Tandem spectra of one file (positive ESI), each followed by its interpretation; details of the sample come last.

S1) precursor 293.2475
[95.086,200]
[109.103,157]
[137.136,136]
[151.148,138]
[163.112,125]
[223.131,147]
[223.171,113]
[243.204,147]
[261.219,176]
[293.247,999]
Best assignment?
The ion is C19H33O2+. May be an in-source fragment. Confidence 0.92. tR 6.8 min.

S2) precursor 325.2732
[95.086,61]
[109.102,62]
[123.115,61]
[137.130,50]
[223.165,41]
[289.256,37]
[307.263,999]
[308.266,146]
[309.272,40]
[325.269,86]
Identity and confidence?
Likely formula C20H36O3 ([M+H]+, ion C20H37O3+). Confidence 0.78. tR 6.9 min.

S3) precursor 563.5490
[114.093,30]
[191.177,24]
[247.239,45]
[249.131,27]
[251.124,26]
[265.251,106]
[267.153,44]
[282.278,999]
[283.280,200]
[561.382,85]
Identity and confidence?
The ion is C36H71N2O2+. Confidence 1.00. tR 7.3 min.

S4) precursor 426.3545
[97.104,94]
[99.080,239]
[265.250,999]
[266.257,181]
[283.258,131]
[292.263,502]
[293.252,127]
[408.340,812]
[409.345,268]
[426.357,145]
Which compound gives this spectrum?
The ion is C25H48NO4+. Confidence 0.99. tR 7.6 min.

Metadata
Source given for the study: environmental samples
Acquired on: maXis
Run details: setting: temperate forest facility; treatment: cadaver decomposition; method: reverse phase C18, positive ESI, maXis II; material: soil swab near human cadaver
Dataset: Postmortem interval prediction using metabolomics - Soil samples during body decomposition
